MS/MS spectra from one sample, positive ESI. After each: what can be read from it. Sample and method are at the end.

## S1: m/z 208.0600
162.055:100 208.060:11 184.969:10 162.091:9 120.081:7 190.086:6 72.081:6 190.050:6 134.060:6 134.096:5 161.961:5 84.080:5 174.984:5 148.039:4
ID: Ion C10H10NO4+, likely [M+H]+ of C10H9NO4; structure open. Estimated probability 0.93. Observed at 92 s.
Fragment ions: 120.081: C8H10N+ (loss of C2O4); 134.060: C8H8NO+ (loss of C2H2O3); 148.039: C8H6NO2+ (loss of C2H4O2); 162.055: C9H8NO2+ (loss of CH2O2); 190.050: C10H8NO3+ (loss of H2O); 208.060: precursor
Structure candidates for C10H9NO4 [M+H]+, most likely first: 2-(6-hydroxy-2-oxo-1,3-dihydroindol-3-yl)acetic acid, O=C(O)CC1C(=O)Nc2cc(O)ccc21 (0.15); 2-(5-hydroxy-2-oxo-1,3-dihydroindol-3-yl)acetic acid, O=C(O)CC1C(=O)Nc2ccc(O)cc21 (in silico) (0.07); 2-(7-hydroxy-2-oxo-1,3-dihydroindol-3-yl)acetic acid, O=C(O)CC1C(=O)Nc2c(O)cccc21 (0.04); other (0.74)

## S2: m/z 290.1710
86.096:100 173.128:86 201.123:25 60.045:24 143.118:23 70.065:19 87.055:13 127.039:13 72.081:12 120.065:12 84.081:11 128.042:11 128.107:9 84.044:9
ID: Ion C12H24N3O5+, likely [M+H]+ of C12H23N3O5; structure open. Estimated probability 0.96. Observed at 94 s.
Fragment ions: 60.045: C2H6NO+; 70.065: C4H8N+; 72.081: C4H10N+; 84.044: C4H6NO+; 84.081: C5H10N+; 86.096: C5H12N+; 87.055: C3H7N2O+; 120.065: C4H10NO3+; 127.039: C6H7O3+; 128.107: C7H14NO+; 143.118: C7H15N2O+; 173.128: C8H17N2O2+; 201.123: C9H17N2O3+ (loss of C3H7NO2)
Structure candidates for C12H23N3O5 [M+H]+, most likely first: Leu-Ser-Ala, CC(C)CC(N)C(=O)NC(CO)C(=O)NC(C)C(=O)O (0.16); Ile-Ser-Ala, CCC(C)C(N)C(=O)NC(CO)C(=O)NC(C)C(=O)O (0.05); other (0.79)

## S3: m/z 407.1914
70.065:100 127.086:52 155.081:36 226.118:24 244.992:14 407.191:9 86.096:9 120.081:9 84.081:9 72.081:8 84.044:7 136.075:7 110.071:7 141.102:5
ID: The ion is C19H27N4O6+. This ion alone may not settle the call. Estimated probability 0.91. Observed at 95 s.
Fragment ions: 70.065: C4H8N+; 72.081: C4H10N+; 84.044: C4H6NO+; 84.081: C5H10N+; 86.096: C5H12N+; 110.071: C5H8N3+; 120.081: C8H10N+; 127.086: C6H11N2O+; 136.075: C8H10NO+; 141.102: C7H13N2O+; 155.081: C7H11N2O2+; 226.118: C10H16N3O3+; 407.191: precursor

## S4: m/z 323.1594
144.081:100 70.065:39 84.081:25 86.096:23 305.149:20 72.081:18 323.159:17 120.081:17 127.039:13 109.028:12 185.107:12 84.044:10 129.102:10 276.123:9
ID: Ion C16H23N2O5+, likely [M+H]+ of C16H22N2O5; structure open. Estimated probability 0.97. Observed at 97 s.
Fragment ions: 70.065: C4H8N+; 72.081: C4H10N+; 84.044: C4H6NO+; 84.081: C5H10N+; 86.096: C5H12N+; 109.028: C6H5O2+; 120.081: C8H10N+; 127.039: C6H7O3+; 129.102: C6H13N2O+; 144.081: C10H10N+; 185.107: C12H13N2+; 276.123: C15H18NO4+ (loss of CH5NO); 305.149: C16H21N2O4+ (loss of H2O); 323.159: precursor

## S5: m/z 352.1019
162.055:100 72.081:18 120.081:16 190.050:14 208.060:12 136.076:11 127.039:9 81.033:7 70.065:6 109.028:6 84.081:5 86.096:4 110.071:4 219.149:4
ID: The ion is C16H18NO8+. Estimated probability 0.99. Observed at 98 s.
Fragment ions: 70.065: C4H8N+; 72.081: C4H10N+; 81.033: C5H5O+; 84.081: C5H10N+; 86.096: C5H12N+; 109.028: C6H5O2+; 120.081: C8H10N+; 127.039: C6H7O3+; 136.076: C8H10NO+; 162.055: C9H8NO2+; 190.050: C10H8NO3+; 208.060: C10H10NO4+

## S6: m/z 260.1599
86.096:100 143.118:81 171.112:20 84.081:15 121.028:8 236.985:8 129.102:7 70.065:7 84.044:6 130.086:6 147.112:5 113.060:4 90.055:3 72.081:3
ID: Ion C11H22N3O4+, likely [M+H]+ of C11H21N3O4; structure open. Estimated probability 0.96. Observed at 102 s.
Fragment ions: 70.065: C4H8N+; 84.044: C4H6NO+; 84.081: C5H10N+; 86.096: C5H12N+; 121.028: C7H5O2+; 129.102: C6H13N2O+; 130.086: C6H12NO2+; 143.118: C7H15N2O+; 147.112: C6H15N2O2+; 171.112: C8H15N2O2+ (loss of C3H7NO2)
Structure candidates for C11H21N3O4 [M+H]+, most likely first: Gly-Ile-Ala, CCC(C)C(NC(=O)CN)C(=O)NC(C)C(=O)O (0.22); Gly-Leu-Ala, CC(C)CC(NC(=O)CN)C(=O)NC(C)C(=O)O (0.06); Gly-Ala-Ile, CCC(C)C(NC(=O)C(C)NC(=O)CN)C(=O)O (0.05); other (0.67)

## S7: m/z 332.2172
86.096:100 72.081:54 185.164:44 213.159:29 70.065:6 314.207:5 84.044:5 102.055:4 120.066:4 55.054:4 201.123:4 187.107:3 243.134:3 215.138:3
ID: Ion C15H30N3O5+, likely [M+H]+ of C15H29N3O5; structure open. Estimated probability 0.98. Observed at 104 s.
Fragment ions: 70.065: C4H8N+; 72.081: C4H10N+; 84.044: C4H6NO+; 86.096: C5H12N+; 102.055: C4H8NO2+; 185.164: C10H21N2O+; 213.159: C11H21N2O2+; 314.207: C15H28N3O4+ (loss of H2O)
Structure candidates for C15H29N3O5 [M+H]+, most likely first: Leu-Val-Thr, CC(C)CC(N)C(=O)NC(C(=O)NC(C(=O)O)C(C)O)C(C)C (0.09); Ile-Val-Thr, CCC(C)C(N)C(=O)NC(C(=O)NC(C(=O)O)C(C)O)C(C)C (0.03); other (0.88)

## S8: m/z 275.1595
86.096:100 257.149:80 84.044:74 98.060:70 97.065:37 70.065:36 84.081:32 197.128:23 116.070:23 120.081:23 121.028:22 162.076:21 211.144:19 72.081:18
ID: Ion C12H23N2O5+, likely [M+H]+ of C12H22N2O5; structure open. Likely class: Carboxylic acids and derivatives. Estimated probability 0.98. Observed at 105 s.
Fragment ions: 70.065: C4H8N+; 72.081: C4H10N+; 84.044: C4H6NO+; 84.081: C5H10N+; 86.096: C5H12N+; 97.065: C6H9O+; 98.060: C5H8NO+; 116.070: C5H10NO2+; 120.081: C8H10N+; 121.028: C7H5O2+; 162.076: C6H12NO4+; 197.128: C10H17N2O2+ (loss of C2H6O3); 211.144: C11H19N2O2+ (loss of CH2O2 + H2O); 257.149: C12H21N2O4+ (loss of H2O)

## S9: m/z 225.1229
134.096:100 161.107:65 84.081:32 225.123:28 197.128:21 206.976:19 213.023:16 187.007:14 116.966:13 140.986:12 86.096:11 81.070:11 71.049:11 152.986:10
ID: The ion is C11H17N2O3+. Estimated probability 0.96. Observed at 107 s.
Fragment ions: 71.049: C4H7O+; 81.070: C6H9+; 84.081: C5H10N+; 86.096: C5H12N+; 134.096: C9H12N+ (loss of C2H5NO3); 161.107: C10H13N2+ (loss of CH2O2 + H2O); 197.128: C10H17N2O2+ (loss of CO); 225.123: precursor

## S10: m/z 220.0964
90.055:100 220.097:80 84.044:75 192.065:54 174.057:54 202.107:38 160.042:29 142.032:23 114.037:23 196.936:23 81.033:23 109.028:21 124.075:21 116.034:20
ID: The ion is C12H14NO3+. Estimated probability 0.94. Observed at 111 s.
Fragment ions: 81.033: C5H5O+; 84.044: C4H6NO+; 90.055: C3H8NO2+; 109.028: C6H5O2+; 116.034: C4H6NO3+; 124.075: C7H10NO+ (loss of C5H4O2); 192.065: C10H10NO3+ (loss of C2H4); 220.097: precursor

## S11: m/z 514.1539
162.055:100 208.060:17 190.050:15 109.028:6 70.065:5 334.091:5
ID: The ion is C22H28NO13+. Estimated probability 0.97. Observed at 113 s.
Fragment ions: 70.065: C4H8N+; 109.028: C6H5O2+; 162.055: C9H8NO2+; 190.050: C10H8NO3+; 208.060: C10H10NO4+; 334.091: C16H16NO7+

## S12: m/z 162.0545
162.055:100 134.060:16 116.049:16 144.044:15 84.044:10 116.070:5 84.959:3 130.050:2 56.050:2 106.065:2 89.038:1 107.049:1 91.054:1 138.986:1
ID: The ion is C9H8NO2+. Estimated probability 1.00. Possibly an in-source product of S11. Observed at 113 s.
Fragment ions: 89.038: C7H5+ (loss of C2H3NO2); 91.054: C7H7+ (loss of C2HNO2); 106.065: C7H8N+ (loss of C2O2); 107.049: C7H7O+ (loss of C2HNO); 116.049: C8H6N+ (loss of CH2O2); 134.060: C8H8NO+ (loss of CO); 144.044: C9H6NO+ (loss of H2O); 162.055: precursor

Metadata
Organism or sample type: Mus musculus
Mass spectrometer: Q Exactive
Preparation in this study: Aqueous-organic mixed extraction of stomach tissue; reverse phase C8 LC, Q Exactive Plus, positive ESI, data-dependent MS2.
Health: Chagas disease (infected)
Material: stomach tissue
Time: 12 days
Stomach position: right
Method: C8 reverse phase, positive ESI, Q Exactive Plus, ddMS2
Study: Mice GIMap Stomach Positive
Repository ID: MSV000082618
